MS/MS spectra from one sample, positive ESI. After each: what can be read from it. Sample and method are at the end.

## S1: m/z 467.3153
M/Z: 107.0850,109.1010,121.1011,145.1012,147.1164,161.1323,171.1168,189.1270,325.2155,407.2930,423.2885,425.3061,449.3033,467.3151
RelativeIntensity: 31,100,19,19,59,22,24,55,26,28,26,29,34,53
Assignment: Composition C30H43O4+; not identified further. Likely class: Steroids and steroid derivatives. Possibly formed in the source. Confidence 1.00. Retention time: 245 s.
Fragment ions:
- 107.0850 C8H11+
- 109.1010 C8H13+
- 121.1011 C9H13+
- 145.1012 C11H13+
- 147.1164 C11H15+
- 161.1323 C12H17+
- 171.1168 C13H15+
- 189.1270 C13H17O+
- 325.2155 C22H29O2+
- 407.2930 C28H39O2+ loss of C2H4O2
- 423.2885 C28H39O3+ loss of C2H4O
- 425.3061 C28H41O3+ loss of C2H2O
- 449.3033 C30H41O3+ loss of H2O
- 467.3151 precursor

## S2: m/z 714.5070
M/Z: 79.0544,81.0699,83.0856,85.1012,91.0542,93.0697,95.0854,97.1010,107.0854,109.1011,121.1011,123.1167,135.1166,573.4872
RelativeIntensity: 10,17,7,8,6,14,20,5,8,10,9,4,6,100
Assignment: [M+H]+ of PE 34:3, C39H72NO8P (rule-based lipid annotation). Sum composition; the individual chains are not resolved. Retention time: 299 s.
Fragment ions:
- 79.0544 C6H7+
- 81.0699 C6H9+
- 83.0856 C6H11+
- 85.1012 C6H13+
- 91.0542 C7H7+
- 93.0697 C7H9+
- 95.0854 C7H11+
- 97.1010 C7H13+
- 107.0854 C8H11+
- 109.1011 C8H13+
- 121.1011 C9H13+
- 123.1167 C9H15+
- 135.1166 C10H15+
- 573.4872 C37H65O4+

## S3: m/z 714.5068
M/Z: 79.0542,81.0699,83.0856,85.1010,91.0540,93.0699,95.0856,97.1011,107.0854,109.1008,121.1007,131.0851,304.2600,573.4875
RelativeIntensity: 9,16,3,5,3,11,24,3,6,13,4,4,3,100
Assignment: Fragments are those of a phosphatidylethanolamine. Mass fits PE 34:3, C39H72NO8P, as [M+H]+. Retention time: 287 s.
Fragment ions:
- 79.0542 C6H7+
- 81.0699 C6H9+
- 85.1010 C6H13+
- 93.0699 C7H9+
- 95.0856 C7H11+
- 107.0854 C8H11+
- 109.1008 C8H13+
- 573.4875 C37H65O4+

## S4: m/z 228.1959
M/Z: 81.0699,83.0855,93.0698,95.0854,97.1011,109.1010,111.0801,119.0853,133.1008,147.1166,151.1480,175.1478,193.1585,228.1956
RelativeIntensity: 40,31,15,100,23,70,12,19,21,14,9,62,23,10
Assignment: Composition C13H26NO2+; not identified further. Likely class: Fatty Acyls. Confidence 1.00. Retention time: 241 s.
Fragment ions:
- 81.0699 C6H9+
- 83.0855 C6H11+
- 93.0698 C7H9+
- 95.0854 C7H11+
- 97.1011 C7H13+
- 109.1010 C8H13+
- 111.0801 C7H11O+
- 119.0853 C9H11+
- 133.1008 C10H13+ loss of C3H13NO2
- 147.1166 C11H15+ loss of C2H11NO2
- 151.1480 C11H19+ loss of C2H7NO2
- 175.1478 C13H19+ loss of 2 H2O + NH3
- 193.1585 C13H21O+ loss of H2O + NH3
- 228.1956 precursor

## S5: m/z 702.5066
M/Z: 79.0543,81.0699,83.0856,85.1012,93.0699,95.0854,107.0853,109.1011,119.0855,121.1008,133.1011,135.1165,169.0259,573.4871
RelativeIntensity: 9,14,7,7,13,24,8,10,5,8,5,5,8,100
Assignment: Composition C38H73NO8P+; not identified further. Likely class: Glycerophospholipids. Confidence 0.99. Retention time: 298 s.
Fragment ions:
- 79.0543 C6H7+
- 81.0699 C6H9+
- 83.0856 C6H11+
- 85.1012 C6H13+
- 93.0699 C7H9+
- 95.0854 C7H11+
- 107.0853 C8H11+
- 109.1011 C8H13+
- 119.0855 C9H11+
- 121.1008 C9H13+
- 133.1011 C10H13+
- 135.1165 C10H15+
- 169.0259 C4H10O5P+
- 573.4871 C37H65O4+

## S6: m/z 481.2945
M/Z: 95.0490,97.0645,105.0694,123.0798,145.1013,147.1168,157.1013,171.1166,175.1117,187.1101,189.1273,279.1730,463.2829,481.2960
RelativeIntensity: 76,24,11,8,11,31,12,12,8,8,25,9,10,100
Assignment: Composition C30H41O5+; not identified further. Likely class: Steroids and steroid derivatives. Confidence 1.00. Retention time: 218 s.
Fragment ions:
- 95.0490 C6H7O+
- 97.0645 C6H9O+
- 105.0694 C8H9+
- 123.0798 C8H11O+
- 145.1013 C11H13+
- 147.1168 C11H15+
- 157.1013 C12H13+
- 171.1166 C13H15+
- 175.1117 C12H15O+
- 189.1273 C13H17O+
- 279.1730 C20H23O+
- 463.2829 C30H39O4+ loss of H2O
- 481.2960 precursor

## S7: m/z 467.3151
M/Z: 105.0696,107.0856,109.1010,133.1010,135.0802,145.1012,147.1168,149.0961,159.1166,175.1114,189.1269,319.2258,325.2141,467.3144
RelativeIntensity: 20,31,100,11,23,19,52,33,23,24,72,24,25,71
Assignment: Composition C30H43O4+; not identified further. Likely class: Steroids and steroid derivatives. Confidence 1.00. Retention time: 235 s.
Fragment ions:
- 105.0696 C8H9+
- 107.0856 C8H11+
- 109.1010 C8H13+
- 133.1010 C10H13+
- 135.0802 C9H11O+
- 145.1012 C11H13+
- 147.1168 C11H15+
- 149.0961 C10H13O+
- 159.1166 C12H15+
- 175.1114 C12H15O+
- 189.1269 C13H17O+
- 319.2258 C20H31O3+
- 467.3144 precursor

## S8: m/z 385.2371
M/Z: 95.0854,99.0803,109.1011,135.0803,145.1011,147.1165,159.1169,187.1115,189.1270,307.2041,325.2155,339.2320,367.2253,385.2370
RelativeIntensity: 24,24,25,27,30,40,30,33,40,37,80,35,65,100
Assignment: Tentative composition C24H33O4+. Confidence 0.79. Retention time: 265 s.
Fragment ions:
- 95.0854 C7H11+
- 99.0803 C6H11O+
- 109.1011 C8H13+
- 135.0803 C9H11O+
- 145.1011 C11H13+
- 147.1165 C11H15+
- 159.1169 C12H15+
- 187.1115 C13H15O+
- 189.1270 C13H17O+
- 307.2041 C22H27O+ loss of C2H6O3
- 325.2155 C22H29O2+ loss of C2H4O2
- 339.2320 C23H31O2+ loss of CH2O2
- 367.2253 C24H31O3+ loss of H2O
- 385.2370 precursor

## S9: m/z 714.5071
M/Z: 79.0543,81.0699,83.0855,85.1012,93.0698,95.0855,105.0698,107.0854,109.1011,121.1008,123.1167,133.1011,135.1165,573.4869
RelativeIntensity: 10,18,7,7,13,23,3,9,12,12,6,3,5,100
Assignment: Lipid: PE 34:3 (C39H72NO8P, [M+H]+). Retention time: 293 s.
Fragment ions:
- 79.0543 C6H7+
- 81.0699 C6H9+
- 83.0855 C6H11+
- 85.1012 C6H13+
- 93.0698 C7H9+
- 95.0855 C7H11+
- 107.0854 C8H11+
- 109.1011 C8H13+
- 121.1008 C9H13+
- 123.1167 C9H15+
- 135.1165 C10H15+
- 573.4869 C37H65O4+

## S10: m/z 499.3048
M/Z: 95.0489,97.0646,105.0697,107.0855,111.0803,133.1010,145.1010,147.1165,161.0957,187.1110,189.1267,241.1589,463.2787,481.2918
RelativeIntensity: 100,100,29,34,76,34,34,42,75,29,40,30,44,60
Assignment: Composition C30H43O6+; not identified further. Likely class: Steroids and steroid derivatives. Confidence 1.00. Retention time: 228 s.
Fragment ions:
- 95.0489 C6H7O+
- 97.0646 C6H9O+
- 105.0697 C8H9+
- 107.0855 C8H11+
- 111.0803 C7H11O+
- 133.1010 C10H13+
- 145.1010 C11H13+
- 147.1165 C11H15+
- 161.0957 C11H13O+
- 187.1110 C13H15O+
- 189.1267 C13H17O+
- 241.1589 C17H21O+

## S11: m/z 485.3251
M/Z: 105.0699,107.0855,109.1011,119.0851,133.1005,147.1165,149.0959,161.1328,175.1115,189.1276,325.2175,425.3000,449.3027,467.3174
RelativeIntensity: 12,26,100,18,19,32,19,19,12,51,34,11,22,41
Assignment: Composition C30H45O5+; not identified further. Likely class: Steroids and steroid derivatives. Possibly formed in the source. Confidence 1.00. Retention time: 246 s.
Fragment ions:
- 105.0699 C8H9+
- 107.0855 C8H11+
- 109.1011 C8H13+
- 119.0851 C9H11+
- 133.1005 C10H13+
- 147.1165 C11H15+
- 149.0959 C10H13O+
- 161.1328 C12H17+
- 175.1115 C12H15O+
- 189.1276 C13H17O+
- 449.3027 C30H41O3+ loss of 2 H2O

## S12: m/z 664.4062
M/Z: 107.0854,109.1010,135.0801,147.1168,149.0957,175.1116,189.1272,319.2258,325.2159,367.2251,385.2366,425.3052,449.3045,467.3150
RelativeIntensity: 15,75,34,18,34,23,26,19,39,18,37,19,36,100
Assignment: Ion C36H58NO10+, likely [M+NH4]+ of C36H54O10; structure open. Likely class: Steroids and steroid derivatives. Confidence 0.91. Retention time: 233 s.
Fragment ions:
- 107.0854 C8H11+
- 109.1010 C8H13+
- 135.0801 C9H11O+
- 147.1168 C11H15+
- 149.0957 C10H13O+
- 175.1116 C12H15O+
- 189.1272 C13H17O+
- 319.2258 C20H31O3+
- 325.2159 C22H29O2+
- 367.2251 C24H31O3+
- 385.2366 C24H33O4+
- 425.3052 C28H41O3+
- 467.3150 C30H43O4+
Candidates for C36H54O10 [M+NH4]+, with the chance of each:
- CC(C)=CC1CC(C)(O)C2C(CC3(C)C4CC=C5C(CC(OC6OC(CO)C(O)C(O)C6O)C(=O)C5(C)C)C4(C)C(=O)CC23C)O1 (in silico) (12%)
- none of these (88%)

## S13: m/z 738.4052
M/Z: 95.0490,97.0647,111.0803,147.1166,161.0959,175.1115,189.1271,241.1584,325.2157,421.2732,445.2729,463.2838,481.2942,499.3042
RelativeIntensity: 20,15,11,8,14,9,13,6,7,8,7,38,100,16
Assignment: Level 3: C38H56O13 | [M+NH4]+ | Cucurbitacin B 2-O-beta-D-glucoside or isomer | CC(=O)OC(C)(C)C=CC(=O)C(C)(O)C1C(O)CC2(C)C3CC=C4C(CC(OC5OC(CO)C(O)C(O)C5O)C(=O)C4(C)C)C3(C)C(=O)CC12C. Compound class: Lipids and lipid-like molecules / Steroids and steroid derivatives. Retention time: 224 s.
Fragment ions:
- 95.0490 C6H7O+
- 97.0647 C6H9O+
- 111.0803 C7H11O+
- 147.1166 C11H15+
- 161.0959 C11H13O+
- 175.1115 C12H15O+
- 189.1271 C13H17O+
- 241.1584 C17H21O+
- 325.2157 C22H29O2+
- 421.2732 C28H37O3+
- 481.2942 C30H41O5+

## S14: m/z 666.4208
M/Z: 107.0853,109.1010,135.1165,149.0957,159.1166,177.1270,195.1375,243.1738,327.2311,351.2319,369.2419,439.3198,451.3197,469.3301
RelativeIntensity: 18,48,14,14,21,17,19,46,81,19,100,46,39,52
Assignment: Ion C36H60NO10+, likely [M+NH4]+ of C36H56O10; structure open. Confidence 0.92. Retention time: 228 s.
Fragment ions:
- 107.0853 C8H11+
- 109.1010 C8H13+
- 135.1165 C10H15+
- 149.0957 C10H13O+
- 159.1166 C12H15+
- 177.1270 C12H17O+
- 195.1375 C12H19O2+
- 243.1738 C17H23O+
- 327.2311 C22H31O2+
- 351.2319 C24H31O2+
- 369.2419 C24H33O3+
- 439.3198 C29H43O3+
- 469.3301 C30H45O4+

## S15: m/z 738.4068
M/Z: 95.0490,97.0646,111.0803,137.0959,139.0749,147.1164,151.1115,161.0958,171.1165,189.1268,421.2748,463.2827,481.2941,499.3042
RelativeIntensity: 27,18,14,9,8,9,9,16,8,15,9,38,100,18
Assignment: [M+NH4]+ of C38H56O13. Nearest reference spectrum Cucurbitacin B 2-O-beta-D-glucoside, CC(=O)OC(C)(C)C=CC(=O)C(C)(O)C1C(O)CC2(C)C3CC=C4C(CC(OC5OC(CO)C(O)C(O)C5O)C(=O)C4(C)C)C3(C)C(=O)CC12C; the fit is partial, so an isomer is as likely. (Steroids and steroid derivatives). Retention time: 229 s.
Fragment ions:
- 95.0490 C6H7O+
- 97.0646 C6H9O+
- 111.0803 C7H11O+
- 137.0959 C9H13O+
- 139.0749 C8H11O2+
- 147.1164 C11H15+
- 151.1115 C10H15O+
- 161.0958 C11H13O+
- 171.1165 C13H15+
- 189.1268 C13H17O+
- 421.2748 C28H37O3+
- 481.2941 C30H41O5+

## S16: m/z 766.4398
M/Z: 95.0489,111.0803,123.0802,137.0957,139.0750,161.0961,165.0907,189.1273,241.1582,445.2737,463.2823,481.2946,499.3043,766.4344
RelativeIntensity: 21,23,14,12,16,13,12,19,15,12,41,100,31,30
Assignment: Level 3: related to the [M+NH4]+ ion of Cucurbitacin B 2-O-beta-D-glucoside, CC(=O)OC(C)(C)C=CC(=O)C(C)(O)C1C(O)CC2(C)C3CC=C4C(CC(OC5OC(CO)C(O)C(O)C5O)C(=O)C4(C)C)C3(C)C(=O)CC12C, with +C2H4 (+28.0313 Da). 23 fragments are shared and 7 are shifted. That gives C40H60O13 ([M+NH4]+). The scaffold is a hypothesis. Retention time: 223 s.
Fragment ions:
- 95.0489 C6H7O+
- 111.0803 C7H11O+
- 123.0802 C8H11O+
- 137.0957 C9H13O+
- 139.0750 C8H11O2+
- 161.0961 C11H13O+
- 189.1273 C13H17O+
- 241.1582 C17H21O+
- 481.2946 C30H41O5+
- 499.3043 C30H43O6+
- 766.4344 precursor

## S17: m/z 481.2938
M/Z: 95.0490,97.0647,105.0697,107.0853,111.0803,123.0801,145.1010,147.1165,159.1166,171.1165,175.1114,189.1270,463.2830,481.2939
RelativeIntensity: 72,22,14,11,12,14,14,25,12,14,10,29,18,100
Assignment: Composition C30H41O5+; not identified further. Likely class: Steroids and steroid derivatives. Confidence 1.00. Retention time: 223 s.
Fragment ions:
- 95.0490 C6H7O+
- 97.0647 C6H9O+
- 105.0697 C8H9+
- 107.0853 C8H11+
- 111.0803 C7H11O+
- 123.0801 C8H11O+
- 145.1010 C11H13+
- 147.1165 C11H15+
- 159.1166 C12H15+
- 171.1165 C13H15+
- 175.1114 C12H15O+
- 189.1270 C13H17O+
- 463.2830 C30H39O4+ loss of H2O
- 481.2939 precursor

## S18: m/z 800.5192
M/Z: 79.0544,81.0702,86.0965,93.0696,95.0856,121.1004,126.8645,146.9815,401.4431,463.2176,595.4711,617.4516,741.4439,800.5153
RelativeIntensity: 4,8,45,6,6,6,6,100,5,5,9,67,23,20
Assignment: Ion C44H76NNaO8P+, likely [M+Na]+ of C44H76NO8P; structure open. Likely class: Glycerophospholipids. Confidence 0.95. Retention time: 293 s.
Fragment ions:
- 79.0544 C6H7+
- 81.0702 C6H9+
- 86.0965 C5H12N+
- 93.0696 C7H9+
- 95.0856 C7H11+
- 121.1004 C9H13+
- 146.9815 C2H5NaO4P+
- 741.4439 C41H67NaO8P+ loss of C3H9N
- 800.5153 precursor

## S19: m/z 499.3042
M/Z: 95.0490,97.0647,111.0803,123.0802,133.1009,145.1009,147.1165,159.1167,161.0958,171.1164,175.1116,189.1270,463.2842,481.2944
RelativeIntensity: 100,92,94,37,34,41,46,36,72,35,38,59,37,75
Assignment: Composition C30H43O6+; not identified further. Likely class: Steroids and steroid derivatives. Confidence 1.00. Retention time: 268 s.
Fragment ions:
- 95.0490 C6H7O+
- 97.0647 C6H9O+
- 111.0803 C7H11O+
- 123.0802 C8H11O+
- 133.1009 C10H13+
- 145.1009 C11H13+
- 147.1165 C11H15+
- 159.1167 C12H15+
- 161.0958 C11H13O+
- 171.1164 C13H15+
- 175.1116 C12H15O+
- 189.1270 C13H17O+
- 463.2842 C30H39O4+ loss of 2 H2O
- 481.2944 C30H41O5+ loss of H2O

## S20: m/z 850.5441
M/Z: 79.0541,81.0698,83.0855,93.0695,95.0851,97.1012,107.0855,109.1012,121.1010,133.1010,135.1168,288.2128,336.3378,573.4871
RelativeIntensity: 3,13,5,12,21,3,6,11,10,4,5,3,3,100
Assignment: PI 34:3, C43H77O13P, [M+NH4]+; phosphatidylinositol by its class-specific fragments. Sum composition; the individual chains are not resolved. Retention time: 294 s.
Fragment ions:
- 81.0698 C6H9+
- 83.0855 C6H11+
- 93.0695 C7H9+
- 95.0851 C7H11+
- 107.0855 C8H11+
- 109.1012 C8H13+
- 121.1010 C9H13+
- 133.1010 C10H13+
- 135.1168 C10H15+
- 573.4871 C37H65O4+

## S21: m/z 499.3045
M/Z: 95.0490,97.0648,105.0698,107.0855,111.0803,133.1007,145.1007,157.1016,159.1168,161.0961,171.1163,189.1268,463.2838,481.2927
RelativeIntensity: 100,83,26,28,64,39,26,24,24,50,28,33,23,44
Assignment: Composition C30H43O6+; not identified further. Likely class: Steroids and steroid derivatives. Confidence 1.00. Retention time: 217 s.
Fragment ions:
- 95.0490 C6H7O+
- 97.0648 C6H9O+
- 105.0698 C8H9+
- 107.0855 C8H11+
- 111.0803 C7H11O+
- 133.1007 C10H13+
- 145.1007 C11H13+
- 157.1016 C12H13+
- 159.1168 C12H15+
- 161.0961 C11H13O+
- 171.1163 C13H15+
- 189.1268 C13H17O+
- 463.2838 C30H39O4+ loss of 2 H2O
- 481.2927 C30H41O5+ loss of H2O

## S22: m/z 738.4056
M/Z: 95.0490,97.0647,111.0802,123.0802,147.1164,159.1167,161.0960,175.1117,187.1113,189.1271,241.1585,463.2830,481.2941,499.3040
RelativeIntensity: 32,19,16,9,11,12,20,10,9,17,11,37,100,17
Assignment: Level 2: Cucurbitacin B 2-O-beta-D-glucoside | C38H56O13 | [M+NH4]+ | CC(=O)OC(C)(C)C=CC(=O)C(C)(O)C1C(O)CC2(C)C3CC=C4C(CC(OC5OC(CO)C(O)C(O)C5O)C(=O)C4(C)C)C3(C)C(=O)CC12C Regioisomers cannot be ruled out by MS2. Class: Lipids and lipid-like molecules / Steroids and steroid derivatives. Retention time: 218 s.
Fragment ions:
- 95.0490 C6H7O+
- 97.0647 C6H9O+
- 111.0802 C7H11O+
- 123.0802 C8H11O+
- 147.1164 C11H15+
- 159.1167 C12H15+
- 161.0960 C11H13O+
- 175.1117 C12H15O+
- 187.1113 C13H15O+
- 189.1271 C13H17O+
- 241.1585 C17H21O+
- 481.2941 C30H41O5+

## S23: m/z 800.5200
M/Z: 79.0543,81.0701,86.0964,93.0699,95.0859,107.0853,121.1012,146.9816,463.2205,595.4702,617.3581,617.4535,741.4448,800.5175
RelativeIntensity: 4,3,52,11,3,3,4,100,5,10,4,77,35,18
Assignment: Ion C44H76NNaO8P+, likely [M+Na]+ of C44H76NO8P; structure open. Likely class: Glycerophospholipids. Confidence 0.95. Retention time: 299 s.
Fragment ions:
- 79.0543 C6H7+
- 86.0964 C5H12N+
- 93.0699 C7H9+
- 146.9816 C2H5NaO4P+
- 463.2205 C23H37NaO6P+
- 741.4448 C41H67NaO8P+ loss of C3H9N
- 800.5175 precursor

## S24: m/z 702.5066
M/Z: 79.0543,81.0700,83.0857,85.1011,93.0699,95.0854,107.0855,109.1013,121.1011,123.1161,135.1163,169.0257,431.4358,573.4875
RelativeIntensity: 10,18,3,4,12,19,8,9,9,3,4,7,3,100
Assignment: Composition C38H73NO8P+; not identified further. Likely class: Glycerophospholipids. Confidence 0.99. Retention time: 287 s.
Fragment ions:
- 79.0543 C6H7+
- 81.0700 C6H9+
- 85.1011 C6H13+
- 93.0699 C7H9+
- 95.0854 C7H11+
- 107.0855 C8H11+
- 109.1013 C8H13+
- 121.1011 C9H13+
- 169.0257 C4H10O5P+
- 573.4875 C37H65O4+

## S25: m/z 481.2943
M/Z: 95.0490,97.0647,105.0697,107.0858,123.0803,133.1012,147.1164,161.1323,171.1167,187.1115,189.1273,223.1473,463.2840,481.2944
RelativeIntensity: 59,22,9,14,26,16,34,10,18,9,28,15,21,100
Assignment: Composition C30H41O5+; not identified further. Likely class: Steroids and steroid derivatives. Confidence 1.00. Retention time: 269 s.
Fragment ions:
- 95.0490 C6H7O+
- 97.0647 C6H9O+
- 105.0697 C8H9+
- 107.0858 C8H11+
- 123.0803 C8H11O+
- 133.1012 C10H13+
- 147.1164 C11H15+
- 161.1323 C12H17+
- 171.1167 C13H15+
- 187.1115 C13H15O+
- 189.1273 C13H17O+
- 223.1473 C17H19+
- 463.2840 C30H39O4+ loss of H2O
- 481.2944 precursor

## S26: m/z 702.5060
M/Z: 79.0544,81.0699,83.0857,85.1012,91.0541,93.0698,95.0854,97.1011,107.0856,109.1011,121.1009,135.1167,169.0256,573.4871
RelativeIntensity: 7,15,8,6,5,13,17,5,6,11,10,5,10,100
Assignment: Composition C38H73NO8P+; not identified further. Likely class: Glycerophospholipids. Confidence 0.99. Retention time: 292 s.
Fragment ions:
- 79.0544 C6H7+
- 81.0699 C6H9+
- 83.0857 C6H11+
- 85.1012 C6H13+
- 91.0541 C7H7+
- 93.0698 C7H9+
- 95.0854 C7H11+
- 97.1011 C7H13+
- 107.0856 C8H11+
- 109.1011 C8H13+
- 121.1009 C9H13+
- 135.1167 C10H15+
- 169.0256 C4H10O5P+
- 573.4871 C37H65O4+

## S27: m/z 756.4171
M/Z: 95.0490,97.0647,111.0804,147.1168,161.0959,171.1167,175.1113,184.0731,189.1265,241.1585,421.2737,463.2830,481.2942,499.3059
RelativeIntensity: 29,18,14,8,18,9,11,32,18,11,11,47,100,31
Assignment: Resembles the [M+NH4]+ spectrum of Cucurbitacin B 2-O-beta-D-glucoside (CC(=O)OC(C)(C)C=CC(=O)C(C)(O)C1C(O)CC2(C)C3CC=C4C(CC(OC5OC(CO)C(O)C(O)C5O)C(=O)C4(C)C)C3(C)C(=O)CC12C, m/z 738.4059); the precursor differs by +H2O. 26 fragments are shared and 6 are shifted. That gives C38H62NO14+. Treat the relationship as a lead only. Retention time: 217 s.
Fragment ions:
- 95.0490 C6H7O+
- 97.0647 C6H9O+
- 111.0804 C7H11O+
- 147.1168 C11H15+
- 161.0959 C11H13O+
- 171.1167 C13H15+
- 175.1113 C12H15O+
- 189.1265 C13H17O+
- 241.1585 C17H21O+
- 499.3059 C30H43O6+

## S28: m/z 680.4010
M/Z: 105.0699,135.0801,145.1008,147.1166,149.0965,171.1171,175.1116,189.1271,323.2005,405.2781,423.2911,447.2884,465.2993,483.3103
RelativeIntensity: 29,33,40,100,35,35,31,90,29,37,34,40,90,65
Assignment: Ion C36H58NO11+, likely [M+NH4]+ of C36H54O11; structure open. Confidence 0.92. Retention time: 213 s.
Fragment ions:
- 105.0699 C8H9+
- 135.0801 C9H11O+
- 145.1008 C11H13+
- 147.1166 C11H15+
- 149.0965 C10H13O+
- 171.1171 C13H15+
- 175.1116 C12H15O+
- 189.1271 C13H17O+
- 323.2005 C22H27O2+
- 483.3103 C30H43O5+

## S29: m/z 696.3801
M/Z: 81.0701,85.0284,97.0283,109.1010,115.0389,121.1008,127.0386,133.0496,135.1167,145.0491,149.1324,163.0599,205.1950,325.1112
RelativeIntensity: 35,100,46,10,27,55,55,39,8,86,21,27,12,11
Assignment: Ion C32H58NO15+, likely [M+NH4]+ of C32H54O15; structure open. Likely class: Prenol lipids. Confidence 0.99. Retention time: 228 s.
Fragment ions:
- 81.0701 C6H9+
- 85.0284 C4H5O2+
- 97.0283 C5H5O2+
- 109.1010 C8H13+
- 115.0389 C5H7O3+
- 121.1008 C9H13+
- 127.0386 C6H7O3+
- 133.0496 C5H9O4+
- 135.1167 C10H15+
- 145.0491 C6H9O4+
- 149.1324 C11H17+
- 163.0599 C6H11O5+
- 205.1950 C15H25+
- 325.1112 C12H21O10+

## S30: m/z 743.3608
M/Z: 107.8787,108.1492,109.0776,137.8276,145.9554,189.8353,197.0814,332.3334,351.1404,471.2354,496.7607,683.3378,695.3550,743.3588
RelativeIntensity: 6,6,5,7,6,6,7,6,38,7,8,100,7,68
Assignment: Ion C38H56NaO13+, likely [M+Na]+ of C38H56O13; structure open. Likely class: Steroids and steroid derivatives. Confidence 0.99. Retention time: 232 s.
Fragment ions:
- 197.0814 C10H13O4+
- 351.1404 C16H24NaO7+
- 683.3378 C36H52NaO11+ loss of C2H4O2
- 743.3588 precursor
Candidates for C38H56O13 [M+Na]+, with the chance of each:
- Cucurbitacin B 2-O-beta-D-glucoside, CC(=O)OC(C)(C)C=CC(=O)C(C)(O)C1C(O)CC2(C)C3CC=C4C(CC(OC5OC(CO)C(O)C(O)C5O)C(=O)C4(C)C)C3(C)C(=O)CC12C (24%)
- CC(=O)OC(C)(C)C=CC(=O)C(C)(O)C1C(OC2OC(CO)C(O)C(O)C2O)CC2(C)C3CC=C4C(CC(O)C(=O)C4(C)C)C3(C)C(=O)CC12C (4%)
- none of these (72%)

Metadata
Organism: Cucumis melo and Bacillus subtilis
Acquired on: Q Exactive
Preparation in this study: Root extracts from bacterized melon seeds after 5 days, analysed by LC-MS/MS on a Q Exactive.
Setting: root position: inicio
Material: seed root
Strain: FZB42
Genotype: fen knockout
Time: 5 days
Title: Bacterized roots 3
